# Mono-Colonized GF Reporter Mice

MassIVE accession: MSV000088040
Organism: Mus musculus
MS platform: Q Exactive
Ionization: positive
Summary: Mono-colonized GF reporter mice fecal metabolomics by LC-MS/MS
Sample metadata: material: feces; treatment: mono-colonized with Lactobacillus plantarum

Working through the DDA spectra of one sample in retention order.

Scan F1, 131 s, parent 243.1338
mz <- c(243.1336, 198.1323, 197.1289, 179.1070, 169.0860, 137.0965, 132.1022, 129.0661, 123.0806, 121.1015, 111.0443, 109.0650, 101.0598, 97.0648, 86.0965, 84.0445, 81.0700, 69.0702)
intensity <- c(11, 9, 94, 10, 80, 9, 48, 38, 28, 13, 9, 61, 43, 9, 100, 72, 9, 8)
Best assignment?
Ion C11H19N2O4+, likely [M+H]+ of C11H18N2O4; structure open. Likely class: Carboxylic acids and derivatives.
Peaks: 69.0702 C5H9+ | 81.0700 C6H9+ | 84.0445 C4H6NO+ | 86.0965 C5H12N+ | 97.0648 C6H9O+ | 101.0598 C5H9O2+ | 109.0650 C7H9O+ | 111.0443 C6H7O2+ | 129.0661 C5H9N2O2+ | 132.1022 C6H14NO2+ | 137.0965 C9H13O+ | 169.0860 C9H13O3+ (loss of C2H6N2O) | 197.1289 C10H17N2O2+ (loss of CH2O2) | 243.1336 precursor
Candidates for C11H18N2O4 [M+H]+, with the chance of each: 13% Pyroglutamylleucine, CC(C)CC(NC(=O)C1CCC(=O)N1)C(=O)O | 3% CC(C)CC1NC(=O)C(CCC(=O)O)NC1=O | 84% none of these

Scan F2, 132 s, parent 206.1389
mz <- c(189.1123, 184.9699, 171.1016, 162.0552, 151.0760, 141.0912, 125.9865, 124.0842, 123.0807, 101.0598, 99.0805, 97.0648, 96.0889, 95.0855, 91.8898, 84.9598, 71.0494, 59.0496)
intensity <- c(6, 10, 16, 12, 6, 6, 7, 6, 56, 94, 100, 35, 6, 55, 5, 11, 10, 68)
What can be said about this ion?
Ion C9H20NO4+, likely [M+NH4]+ of C9H16O4; structure open.
Peaks: 59.0496 C3H7O+ | 71.0494 C4H7O+ | 95.0855 C7H11+ | 97.0648 C6H9O+ | 99.0805 C6H11O+ | 101.0598 C5H9O2+ | 141.0912 C8H13O2+ (loss of CH7NO2) | 171.1016 C9H15O3+ (loss of H2O + NH3) | 189.1123 C9H17O4+ (loss of NH3)

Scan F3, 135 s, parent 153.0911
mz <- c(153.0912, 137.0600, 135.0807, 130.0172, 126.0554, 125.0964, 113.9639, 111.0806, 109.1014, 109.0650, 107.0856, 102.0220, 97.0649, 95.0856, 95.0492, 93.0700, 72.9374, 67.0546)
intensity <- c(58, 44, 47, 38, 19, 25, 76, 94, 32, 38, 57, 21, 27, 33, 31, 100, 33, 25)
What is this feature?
Composition C9H13O2+; not identified further.
Peaks: 67.0546 C5H7+ (loss of C4H6O2) | 93.0700 C7H9+ (loss of C2H4O2) | 95.0492 C6H7O+ (loss of C3H6O) | 95.0856 C7H11+ (loss of C2H2O2) | 97.0649 C6H9O+ (loss of C3H4O) | 107.0856 C8H11+ (loss of CH2O2) | 109.0650 C7H9O+ (loss of C2H4O) | 109.1014 C8H13+ (loss of CO2) | 111.0806 C7H11O+ (loss of C2H2O) | 125.0964 C8H13O+ (loss of CO) | 135.0807 C9H11O+ (loss of H2O) | 137.0600 C8H9O2+ (loss of CH4) | 153.0912 precursor

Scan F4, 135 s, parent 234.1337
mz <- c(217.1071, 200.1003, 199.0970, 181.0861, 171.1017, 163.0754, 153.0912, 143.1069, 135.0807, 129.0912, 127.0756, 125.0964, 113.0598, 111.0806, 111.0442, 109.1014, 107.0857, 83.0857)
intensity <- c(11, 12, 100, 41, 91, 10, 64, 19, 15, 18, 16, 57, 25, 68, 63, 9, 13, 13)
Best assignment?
Composition C10H20NO5+; not identified further.
Peaks: 83.0857 C6H11+ | 107.0857 C8H11+ | 109.1014 C8H13+ | 111.0442 C6H7O2+ | 111.0806 C7H11O+ | 113.0598 C6H9O2+ | 125.0964 C8H13O+ | 127.0756 C7H11O2+ | 129.0912 C7H13O2+ | 135.0807 C9H11O+ (loss of CH9NO4) | 143.1069 C8H15O2+ (loss of C2H5NO3) | 153.0912 C9H13O2+ (loss of CH7NO3) | 163.0754 C10H11O2+ (loss of H9NO3) | 171.1017 C9H15O3+ (loss of CH5NO2) | 181.0861 C10H13O3+ (loss of 2 H2O + NH3) | 199.0970 C10H15O4+ (loss of H2O + NH3) | 217.1071 C10H17O5+ (loss of NH3)

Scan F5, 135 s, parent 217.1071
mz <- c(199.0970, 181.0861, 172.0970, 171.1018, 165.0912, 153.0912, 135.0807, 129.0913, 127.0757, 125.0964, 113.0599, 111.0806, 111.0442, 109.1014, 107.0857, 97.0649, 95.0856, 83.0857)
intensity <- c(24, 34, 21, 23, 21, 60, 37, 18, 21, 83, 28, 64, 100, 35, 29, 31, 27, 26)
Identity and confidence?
Ion C10H17O5+, likely [M+H]+ of C10H16O5; structure open.
Peaks: 83.0857 C6H11+ | 95.0856 C7H11+ | 97.0649 C6H9O+ | 107.0857 C8H11+ | 109.1014 C8H13+ | 111.0442 C6H7O2+ | 111.0806 C7H11O+ | 113.0599 C6H9O2+ | 125.0964 C8H13O+ (loss of C2H4O4) | 127.0757 C7H11O2+ (loss of C3H6O3) | 129.0913 C7H13O2+ (loss of C3H4O3) | 135.0807 C9H11O+ (loss of CH6O4) | 153.0912 C9H13O2+ (loss of CH2O2 + H2O) | 171.1018 C9H15O3+ (loss of CH2O2) | 181.0861 C10H13O3+ (loss of 2 H2O) | 199.0970 C10H15O4+ (loss of H2O)

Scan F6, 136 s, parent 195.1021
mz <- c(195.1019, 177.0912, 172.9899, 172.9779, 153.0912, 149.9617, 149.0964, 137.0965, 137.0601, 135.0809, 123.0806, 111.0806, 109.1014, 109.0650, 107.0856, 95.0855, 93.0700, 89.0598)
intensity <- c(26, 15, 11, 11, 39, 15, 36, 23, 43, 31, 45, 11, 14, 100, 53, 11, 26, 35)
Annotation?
Composition C11H15O3+; not identified further.
Peaks: 93.0700 C7H9+ | 95.0855 C7H11+ | 107.0856 C8H11+ (loss of C3H4O3) | 109.0650 C7H9O+ (loss of C4H6O2) | 109.1014 C8H13+ (loss of C3H2O3) | 111.0806 C7H11O+ (loss of C4H4O2) | 135.0809 C9H11O+ (loss of C2H4O2) | 137.0601 C8H9O2+ (loss of C3H6O) | 137.0965 C9H13O+ (loss of C2H2O2) | 149.0964 C10H13O+ (loss of CH2O2) | 153.0912 C9H13O2+ (loss of C2H2O) | 177.0912 C11H13O2+ (loss of H2O) | 195.1019 precursor

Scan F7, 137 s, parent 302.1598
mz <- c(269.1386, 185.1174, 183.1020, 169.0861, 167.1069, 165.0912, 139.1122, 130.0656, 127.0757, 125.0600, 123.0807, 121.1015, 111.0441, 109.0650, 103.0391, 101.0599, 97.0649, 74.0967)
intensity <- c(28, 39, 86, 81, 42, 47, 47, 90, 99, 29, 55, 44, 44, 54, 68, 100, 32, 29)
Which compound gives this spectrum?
Best ion formula, uncertain: C14H24NO6+.
Peaks: 97.0649 C6H9O+ | 101.0599 C5H9O2+ | 103.0391 C4H7O3+ | 109.0650 C7H9O+ | 111.0441 C6H7O2+ | 125.0600 C7H9O2+ | 127.0757 C7H11O2+ | 139.1122 C9H15O+ | 165.0912 C10H13O2+ | 167.1069 C10H15O2+ | 169.0861 C9H13O3+ | 183.1020 C10H15O3+ | 185.1174 C10H17O3+

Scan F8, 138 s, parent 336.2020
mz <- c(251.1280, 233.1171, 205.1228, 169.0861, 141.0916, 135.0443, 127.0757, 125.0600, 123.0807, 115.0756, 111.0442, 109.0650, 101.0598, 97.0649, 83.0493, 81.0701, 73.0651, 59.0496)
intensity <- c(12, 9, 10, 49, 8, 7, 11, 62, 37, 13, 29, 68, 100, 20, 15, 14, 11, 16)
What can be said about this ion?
Ion C15H30NO7+, likely [M+NH4]+ of C15H26O7; structure open.
Peaks: 59.0496 C3H7O+ | 73.0651 C4H9O+ | 81.0701 C6H9+ | 83.0493 C5H7O+ | 97.0649 C6H9O+ | 101.0598 C5H9O2+ | 109.0650 C7H9O+ | 111.0442 C6H7O2+ | 115.0756 C6H11O2+ | 125.0600 C7H9O2+ | 127.0757 C7H11O2+ | 135.0443 C8H7O2+ | 141.0916 C8H13O2+ | 169.0861 C9H13O3+ | 205.1228 C13H17O2+ | 233.1171 C14H17O3+ | 251.1280 C14H19O4+ (loss of CH11NO3)

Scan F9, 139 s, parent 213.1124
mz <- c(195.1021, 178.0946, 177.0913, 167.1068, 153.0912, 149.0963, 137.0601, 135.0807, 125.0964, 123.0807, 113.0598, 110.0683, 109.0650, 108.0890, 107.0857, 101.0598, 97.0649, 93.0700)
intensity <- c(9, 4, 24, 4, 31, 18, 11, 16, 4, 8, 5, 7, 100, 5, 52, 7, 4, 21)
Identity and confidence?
Composition C11H17O4+; not identified further.
Peaks: 93.0700 C7H9+ | 97.0649 C6H9O+ | 101.0598 C5H9O2+ | 107.0857 C8H11+ | 109.0650 C7H9O+ | 113.0598 C6H9O2+ | 125.0964 C8H13O+ (loss of C3H4O3) | 135.0807 C9H11O+ (loss of C2H6O3) | 137.0601 C8H9O2+ (loss of C3H8O2) | 149.0963 C10H13O+ (loss of CH2O2 + H2O) | 153.0912 C9H13O2+ (loss of C2H4O2) | 177.0913 C11H13O2+ (loss of 2 H2O) | 195.1021 C11H15O3+ (loss of H2O)

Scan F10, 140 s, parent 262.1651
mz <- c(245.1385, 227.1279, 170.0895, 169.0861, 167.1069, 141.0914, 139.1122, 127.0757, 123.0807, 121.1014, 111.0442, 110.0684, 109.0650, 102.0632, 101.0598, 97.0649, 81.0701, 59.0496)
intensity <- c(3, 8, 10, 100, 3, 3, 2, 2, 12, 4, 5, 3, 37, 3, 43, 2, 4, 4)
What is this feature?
Ion C12H24NO5+, likely [M+NH4]+ of C12H20O5; structure open.
Peaks: 101.0598 C5H9O2+ | 109.0650 C7H9O+ | 111.0442 C6H7O2+ | 169.0861 C9H13O3+ (loss of C3H11NO2) | 227.1279 C12H19O4+ (loss of H2O + NH3)

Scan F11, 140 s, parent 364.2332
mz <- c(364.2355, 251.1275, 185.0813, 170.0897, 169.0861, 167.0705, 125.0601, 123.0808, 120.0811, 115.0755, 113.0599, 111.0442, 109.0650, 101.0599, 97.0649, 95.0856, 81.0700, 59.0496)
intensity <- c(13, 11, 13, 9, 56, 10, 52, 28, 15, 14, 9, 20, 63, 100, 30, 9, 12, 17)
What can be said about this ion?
Ion C17H34NO7+, likely [M+NH4]+ of C17H30O7; structure open.
Peaks: 59.0496 C3H7O+ | 81.0700 C6H9+ | 95.0856 C7H11+ | 97.0649 C6H9O+ | 101.0599 C5H9O2+ | 109.0650 C7H9O+ | 111.0442 C6H7O2+ | 113.0599 C6H9O2+ | 115.0755 C6H11O2+ | 125.0601 C7H9O2+ | 167.0705 C9H11O3+ | 169.0861 C9H13O3+ | 185.0813 C9H13O4+ | 251.1275 C14H19O4+ | 364.2355 precursor

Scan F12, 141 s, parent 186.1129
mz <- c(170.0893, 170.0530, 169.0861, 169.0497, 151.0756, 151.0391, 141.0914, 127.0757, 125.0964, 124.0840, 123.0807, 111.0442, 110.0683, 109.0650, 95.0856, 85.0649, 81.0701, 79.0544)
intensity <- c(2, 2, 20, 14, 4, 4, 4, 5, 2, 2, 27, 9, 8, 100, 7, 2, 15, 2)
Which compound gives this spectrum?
Ion C9H16NO3+, likely [M+NH4]+ of C9H12O3; structure open.
Peaks: 81.0701 C6H9+ | 95.0856 C7H11+ (loss of C2H5NO3) | 109.0650 C7H9O+ (loss of C2H7NO2) | 111.0442 C6H7O2+ (loss of C3H9NO) | 127.0757 C7H11O2+ (loss of C2H5NO) | 169.0861 C9H13O3+ (loss of NH3)
Candidates for C9H12O3 [M+NH4]+, with the chance of each: 8% 3-methyl-2-(3-oxobutyl)-2H-furan-5-one, CC(=O)CCC1OC(=O)C=C1C | 3% 3,5-dimethyl-5-(2-oxopropyl)furan-2-one, CC(=O)CC1(C)C=C(C)C(=O)O1 | 89% none of these

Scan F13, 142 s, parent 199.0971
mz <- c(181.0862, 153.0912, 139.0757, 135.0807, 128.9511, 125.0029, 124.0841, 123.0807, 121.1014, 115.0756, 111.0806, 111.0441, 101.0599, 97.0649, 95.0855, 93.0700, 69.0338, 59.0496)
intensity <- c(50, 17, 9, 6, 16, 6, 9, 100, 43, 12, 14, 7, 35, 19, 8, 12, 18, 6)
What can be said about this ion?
Ion C10H15O4+, likely [M+H]+ of C10H14O4; structure open.
Peaks: 59.0496 C3H7O+ | 69.0338 C4H5O+ | 93.0700 C7H9+ | 95.0855 C7H11+ | 97.0649 C6H9O+ | 101.0599 C5H9O2+ (loss of C5H6O2) | 111.0441 C6H7O2+ (loss of C4H8O2) | 111.0806 C7H11O+ (loss of C3H4O3) | 115.0756 C6H11O2+ (loss of C4H4O2) | 135.0807 C9H11O+ (loss of CH2O2 + H2O) | 139.0757 C8H11O2+ (loss of C2H4O2) | 153.0912 C9H13O2+ (loss of CH2O2) | 181.0862 C10H13O3+ (loss of H2O)

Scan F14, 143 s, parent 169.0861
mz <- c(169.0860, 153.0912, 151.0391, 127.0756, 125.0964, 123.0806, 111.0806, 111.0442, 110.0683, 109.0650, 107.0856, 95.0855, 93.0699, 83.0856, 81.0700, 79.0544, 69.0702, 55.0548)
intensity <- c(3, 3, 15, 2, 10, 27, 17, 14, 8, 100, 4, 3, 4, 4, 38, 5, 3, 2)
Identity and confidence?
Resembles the [M+H]+ spectrum of 4-hydroxy-3-methylbenzoic acid (Cc1cc(C(=O)O)ccc1O, m/z 153.0546); the precursor differs by +CH4. (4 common, 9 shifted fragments) Likely C9H12O3, observed as [M+H]+. The formula is firmer than the structure. May be an in-source fragment of F10.
Peaks: 69.0702 C5H9+ | 79.0544 C6H7+ (loss of C3H6O3) | 81.0700 C6H9+ (loss of C3H4O3) | 93.0699 C7H9+ (loss of C2H4O3) | 95.0855 C7H11+ (loss of C2H2O3) | 107.0856 C8H11+ (loss of CH2O3) | 109.0650 C7H9O+ (loss of C2H4O2) | 111.0442 C6H7O2+ (loss of C3H6O) | 111.0806 C7H11O+ (loss of C2H2O2) | 125.0964 C8H13O+ (loss of CO2) | 127.0756 C7H11O2+ (loss of C2H2O) | 169.0860 precursor

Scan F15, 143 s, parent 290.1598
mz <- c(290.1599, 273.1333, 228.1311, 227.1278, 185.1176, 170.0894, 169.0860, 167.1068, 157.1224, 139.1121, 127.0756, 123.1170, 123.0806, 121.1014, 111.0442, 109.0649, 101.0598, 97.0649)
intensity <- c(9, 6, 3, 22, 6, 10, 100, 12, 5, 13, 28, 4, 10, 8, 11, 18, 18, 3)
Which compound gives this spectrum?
Composition C13H24NO6+; not identified further.
Peaks: 101.0598 C5H9O2+ | 109.0649 C7H9O+ | 111.0442 C6H7O2+ | 127.0756 C7H11O2+ | 139.1121 C9H15O+ | 157.1224 C9H17O2+ | 167.1068 C10H15O2+ | 169.0860 C9H13O3+ | 185.1176 C10H17O3+ | 227.1278 C12H19O4+ (loss of CH5NO2) | 273.1333 C13H21O6+ (loss of NH3) | 290.1599 precursor

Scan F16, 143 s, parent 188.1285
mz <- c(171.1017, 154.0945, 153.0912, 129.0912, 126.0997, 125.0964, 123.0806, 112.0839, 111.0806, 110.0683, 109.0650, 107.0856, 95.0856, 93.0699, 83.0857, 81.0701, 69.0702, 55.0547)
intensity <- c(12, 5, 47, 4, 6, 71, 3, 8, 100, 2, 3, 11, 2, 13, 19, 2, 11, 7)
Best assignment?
Composition C9H18NO3+; not identified further. Likely class: Lactones.
Peaks: 55.0547 C4H7+ | 69.0702 C5H9+ | 83.0857 C6H11+ | 93.0699 C7H9+ (loss of C2H9NO3) | 107.0856 C8H11+ (loss of CH7NO3) | 111.0806 C7H11O+ (loss of C2H7NO2) | 125.0964 C8H13O+ (loss of CH5NO2) | 129.0912 C7H13O2+ (loss of C2H5NO) | 153.0912 C9H13O2+ (loss of H2O + NH3) | 171.1017 C9H15O3+ (loss of NH3)

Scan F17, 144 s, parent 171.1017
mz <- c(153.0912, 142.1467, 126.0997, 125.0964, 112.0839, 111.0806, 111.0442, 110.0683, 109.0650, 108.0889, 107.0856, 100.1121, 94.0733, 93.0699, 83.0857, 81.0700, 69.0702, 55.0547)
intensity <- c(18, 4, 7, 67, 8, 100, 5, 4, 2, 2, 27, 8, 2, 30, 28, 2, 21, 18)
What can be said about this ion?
Ion C9H15O3+, likely [M+H]+ of C9H14O3; structure open.
Peaks: 55.0547 C4H7+ | 69.0702 C5H9+ | 83.0857 C6H11+ (loss of C3H4O3) | 93.0699 C7H9+ (loss of C2H6O3) | 107.0856 C8H11+ (loss of CH2O2 + H2O) | 111.0442 C6H7O2+ (loss of C3H8O) | 111.0806 C7H11O+ (loss of C2H4O2) | 125.0964 C8H13O+ (loss of CH2O2) | 153.0912 C9H13O2+ (loss of H2O)

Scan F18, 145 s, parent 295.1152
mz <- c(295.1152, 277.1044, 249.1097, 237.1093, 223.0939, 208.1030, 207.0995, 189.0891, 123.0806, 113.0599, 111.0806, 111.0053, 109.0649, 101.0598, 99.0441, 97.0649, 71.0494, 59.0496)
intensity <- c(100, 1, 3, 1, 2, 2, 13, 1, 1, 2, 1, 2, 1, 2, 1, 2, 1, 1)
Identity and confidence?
Ion C13H20NaO6+, likely [M+Na]+ of C13H20O6; structure open.
Peaks: 59.0496 C3H7O+ | 71.0494 C4H7O+ | 97.0649 C6H9O+ | 99.0441 C5H7O2+ | 101.0598 C5H9O2+ | 109.0649 C7H9O+ | 111.0053 C3H4NaO3+ | 111.0806 C7H11O+ | 113.0599 C6H9O2+ | 189.0891 C10H14NaO2+ | 207.0995 C10H16NaO3+ (loss of C3H4O3) | 223.0939 C10H16NaO4+ (loss of C3H4O2) | 237.1093 C11H18NaO4+ (loss of C2H2O2) | 249.1097 C12H18NaO4+ (loss of CH2O2) | 277.1044 C13H18NaO5+ (loss of H2O) | 295.1152 precursor

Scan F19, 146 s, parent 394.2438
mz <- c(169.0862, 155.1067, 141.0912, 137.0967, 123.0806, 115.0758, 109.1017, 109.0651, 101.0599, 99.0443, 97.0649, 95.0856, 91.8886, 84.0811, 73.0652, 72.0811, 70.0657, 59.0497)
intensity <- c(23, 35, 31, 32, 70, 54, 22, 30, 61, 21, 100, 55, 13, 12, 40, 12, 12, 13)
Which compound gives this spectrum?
Ion C18H36NO8+, likely [M+NH4]+ of C18H32O8; structure open.
Peaks: 59.0497 C3H7O+ | 73.0652 C4H9O+ | 95.0856 C7H11+ | 97.0649 C6H9O+ | 99.0443 C5H7O2+ | 101.0599 C5H9O2+ | 109.0651 C7H9O+ | 109.1017 C8H13+ | 115.0758 C6H11O2+ | 137.0967 C9H13O+ | 141.0912 C8H13O2+ | 155.1067 C9H15O2+ | 169.0862 C9H13O3+

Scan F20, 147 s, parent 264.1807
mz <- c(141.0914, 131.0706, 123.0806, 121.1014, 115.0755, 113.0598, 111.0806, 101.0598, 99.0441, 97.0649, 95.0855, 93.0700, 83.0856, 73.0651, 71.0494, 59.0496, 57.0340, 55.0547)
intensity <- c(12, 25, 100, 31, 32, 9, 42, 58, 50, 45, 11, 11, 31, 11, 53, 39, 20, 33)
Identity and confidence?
Ion C12H26NO5+, likely [M+NH4]+ of C12H22O5; structure open.
Peaks: 55.0547 C4H7+ | 57.0340 C3H5O+ | 59.0496 C3H7O+ | 71.0494 C4H7O+ | 73.0651 C4H9O+ | 83.0856 C6H11+ | 93.0700 C7H9+ | 95.0855 C7H11+ | 97.0649 C6H9O+ | 99.0441 C5H7O2+ | 101.0598 C5H9O2+ | 111.0806 C7H11O+ | 113.0598 C6H9O2+ | 115.0755 C6H11O2+ | 131.0706 C6H11O3+ | 141.0914 C8H13O2+

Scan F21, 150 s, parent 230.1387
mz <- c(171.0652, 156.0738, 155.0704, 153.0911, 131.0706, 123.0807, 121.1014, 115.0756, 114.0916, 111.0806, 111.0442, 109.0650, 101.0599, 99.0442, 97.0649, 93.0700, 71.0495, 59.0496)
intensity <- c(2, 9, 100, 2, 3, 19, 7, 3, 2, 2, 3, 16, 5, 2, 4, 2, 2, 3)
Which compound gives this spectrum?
Ion C11H20NO4+, likely [M+NH4]+ of C11H16O4; structure open.
Peaks: 101.0599 C5H9O2+ | 109.0650 C7H9O+ | 155.0704 C8H11O3+ (loss of C3H9NO)

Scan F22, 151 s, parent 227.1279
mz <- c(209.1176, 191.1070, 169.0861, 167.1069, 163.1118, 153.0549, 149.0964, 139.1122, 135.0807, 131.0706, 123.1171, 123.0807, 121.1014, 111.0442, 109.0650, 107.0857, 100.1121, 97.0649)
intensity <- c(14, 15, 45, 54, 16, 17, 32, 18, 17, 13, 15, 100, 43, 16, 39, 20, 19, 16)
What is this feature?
Composition C12H19O4+; not identified further.
Peaks: 97.0649 C6H9O+ | 107.0857 C8H11+ | 109.0650 C7H9O+ | 111.0442 C6H7O2+ | 123.1171 C9H15+ | 131.0706 C6H11O3+ (loss of C6H8O) | 135.0807 C9H11O+ (loss of C3H8O3) | 139.1122 C9H15O+ (loss of C3H4O3) | 149.0964 C10H13O+ (loss of C2H6O3) | 153.0549 C8H9O3+ (loss of C4H10O) | 163.1118 C11H15O+ (loss of CH2O2 + H2O) | 167.1069 C10H15O2+ (loss of C2H4O2) | 169.0861 C9H13O3+ (loss of C3H6O) | 191.1070 C12H15O2+ (loss of 2 H2O) | 209.1176 C12H17O3+ (loss of H2O)

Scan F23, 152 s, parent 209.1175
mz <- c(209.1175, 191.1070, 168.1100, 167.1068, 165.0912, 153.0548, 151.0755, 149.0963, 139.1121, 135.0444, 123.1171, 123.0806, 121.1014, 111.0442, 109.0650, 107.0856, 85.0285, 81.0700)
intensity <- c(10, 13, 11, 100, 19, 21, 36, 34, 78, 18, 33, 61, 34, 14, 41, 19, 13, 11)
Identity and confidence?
Composition C12H17O3+; not identified further.
Peaks: 81.0700 C6H9+ | 85.0285 C4H5O2+ | 107.0856 C8H11+ | 109.0650 C7H9O+ | 111.0442 C6H7O2+ (loss of C6H10O) | 123.1171 C9H15+ (loss of C3H2O3) | 135.0444 C8H7O2+ (loss of C4H10O) | 139.1121 C9H15O+ (loss of C3H2O2) | 149.0963 C10H13O+ (loss of C2H4O2) | 151.0755 C9H11O2+ (loss of C3H6O) | 153.0548 C8H9O3+ (loss of C4H8) | 165.0912 C10H13O2+ (loss of C2H4O) | 167.1068 C10H15O2+ (loss of C2H2O) | 191.1070 C12H15O2+ (loss of H2O) | 209.1175 precursor

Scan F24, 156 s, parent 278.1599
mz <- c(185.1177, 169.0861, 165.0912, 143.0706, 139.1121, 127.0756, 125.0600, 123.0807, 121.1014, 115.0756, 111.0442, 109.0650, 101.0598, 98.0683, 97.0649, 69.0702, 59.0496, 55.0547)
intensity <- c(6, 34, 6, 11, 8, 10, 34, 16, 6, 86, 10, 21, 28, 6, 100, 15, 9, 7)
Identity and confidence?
Ion C12H24NO6+, likely [M+NH4]+ of C12H20O6; structure open.
Peaks: 55.0547 C4H7+ | 59.0496 C3H7O+ | 69.0702 C5H9+ | 97.0649 C6H9O+ | 101.0598 C5H9O2+ | 109.0650 C7H9O+ | 111.0442 C6H7O2+ | 115.0756 C6H11O2+ | 125.0600 C7H9O2+ | 127.0756 C7H11O2+ | 139.1121 C9H15O+ | 143.0706 C7H11O3+ | 165.0912 C10H13O2+ | 169.0861 C9H13O3+ | 185.1177 C10H17O3+ (loss of C2H7NO3)

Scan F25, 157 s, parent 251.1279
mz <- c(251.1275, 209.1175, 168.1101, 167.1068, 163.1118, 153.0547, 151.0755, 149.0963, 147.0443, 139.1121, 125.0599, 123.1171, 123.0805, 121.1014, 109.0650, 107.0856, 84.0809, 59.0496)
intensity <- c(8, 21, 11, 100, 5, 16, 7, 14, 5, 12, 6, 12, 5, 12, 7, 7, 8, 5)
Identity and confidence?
Ion C14H19O4+, likely [M+H]+ of C14H18O4; structure open.
Peaks: 59.0496 C3H7O+ | 107.0856 C8H11+ | 109.0650 C7H9O+ | 123.1171 C9H15+ | 125.0599 C7H9O2+ | 139.1121 C9H15O+ | 147.0443 C9H7O2+ | 149.0963 C10H13O+ | 151.0755 C9H11O2+ | 153.0547 C8H9O3+ (loss of C6H10O) | 163.1118 C11H15O+ (loss of C3H4O3) | 167.1068 C10H15O2+ (loss of C4H4O2) | 209.1175 C12H17O3+ (loss of C2H2O) | 251.1275 precursor

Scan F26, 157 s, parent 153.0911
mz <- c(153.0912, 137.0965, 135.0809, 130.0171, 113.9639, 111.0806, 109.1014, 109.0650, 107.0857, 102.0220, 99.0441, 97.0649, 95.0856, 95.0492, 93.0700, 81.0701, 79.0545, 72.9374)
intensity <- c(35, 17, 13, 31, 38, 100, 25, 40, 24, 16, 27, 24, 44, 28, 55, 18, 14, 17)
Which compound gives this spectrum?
Composition C9H13O2+; not identified further.
Peaks: 79.0545 C6H7+ (loss of C3H6O2) | 81.0701 C6H9+ (loss of C3H4O2) | 93.0700 C7H9+ (loss of C2H4O2) | 95.0492 C6H7O+ (loss of C3H6O) | 95.0856 C7H11+ (loss of C2H2O2) | 97.0649 C6H9O+ (loss of C3H4O) | 99.0441 C5H7O2+ (loss of C4H6) | 107.0857 C8H11+ (loss of CH2O2) | 109.0650 C7H9O+ (loss of C2H4O) | 109.1014 C8H13+ (loss of CO2) | 111.0806 C7H11O+ (loss of C2H2O) | 135.0809 C9H11O+ (loss of H2O) | 153.0912 precursor

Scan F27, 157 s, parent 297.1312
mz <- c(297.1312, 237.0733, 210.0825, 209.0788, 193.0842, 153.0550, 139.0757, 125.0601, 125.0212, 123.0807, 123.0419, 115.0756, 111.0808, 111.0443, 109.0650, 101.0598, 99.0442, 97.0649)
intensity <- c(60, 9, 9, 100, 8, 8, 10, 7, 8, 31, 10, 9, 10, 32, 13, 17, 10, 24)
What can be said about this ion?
Composition C13H22NaO6+; not identified further. This ion alone may not settle the call.
Peaks: 97.0649 C6H9O+ | 99.0442 C5H7O2+ | 101.0598 C5H9O2+ | 109.0650 C7H9O+ | 111.0443 C6H7O2+ | 111.0808 C7H11O+ | 115.0756 C6H11O2+ | 123.0419 C5H8NaO2+ | 125.0212 C4H6NaO3+ | 125.0601 C7H9O2+ | 139.0757 C8H11O2+ | 153.0550 C8H9O3+ | 193.0842 C9H14NaO3+ | 209.0788 C9H14NaO4+ (loss of C4H8O2) | 237.0733 C10H14NaO5+ (loss of C3H8O) | 297.1312 precursor

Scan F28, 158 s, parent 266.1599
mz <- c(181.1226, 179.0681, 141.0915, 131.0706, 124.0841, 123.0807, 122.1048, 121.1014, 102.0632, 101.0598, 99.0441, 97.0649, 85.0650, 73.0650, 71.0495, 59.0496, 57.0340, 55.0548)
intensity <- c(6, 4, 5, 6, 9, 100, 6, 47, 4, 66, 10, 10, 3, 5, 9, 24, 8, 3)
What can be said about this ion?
Ion C11H24NO6+, likely [M+NH4]+ of C11H20O6; structure open.
Peaks: 57.0340 C3H5O+ | 59.0496 C3H7O+ | 71.0495 C4H7O+ | 73.0650 C4H9O+ | 97.0649 C6H9O+ | 99.0441 C5H7O2+ | 101.0598 C5H9O2+ | 131.0706 C6H11O3+ | 141.0915 C8H13O2+

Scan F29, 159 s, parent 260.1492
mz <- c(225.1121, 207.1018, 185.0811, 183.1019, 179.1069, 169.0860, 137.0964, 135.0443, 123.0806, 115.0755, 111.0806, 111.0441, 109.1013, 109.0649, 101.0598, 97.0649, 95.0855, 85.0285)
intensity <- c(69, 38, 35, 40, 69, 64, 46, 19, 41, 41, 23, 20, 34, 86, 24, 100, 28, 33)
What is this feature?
Composition C12H22NO5+; not identified further.
Peaks: 85.0285 C4H5O2+ | 95.0855 C7H11+ | 97.0649 C6H9O+ | 101.0598 C5H9O2+ | 109.0649 C7H9O+ | 109.1013 C8H13+ | 111.0441 C6H7O2+ | 111.0806 C7H11O+ | 115.0755 C6H11O2+ | 135.0443 C8H7O2+ | 137.0964 C9H13O+ | 169.0860 C9H13O3+ (loss of C3H9NO2) | 179.1069 C11H15O2+ (loss of CH7NO3) | 183.1019 C10H15O3+ (loss of C2H7NO2) | 185.0811 C9H13O4+ (loss of C3H9NO) | 207.1018 C12H15O3+ (loss of 2 H2O + NH3) | 225.1121 C12H17O4+ (loss of H2O + NH3)
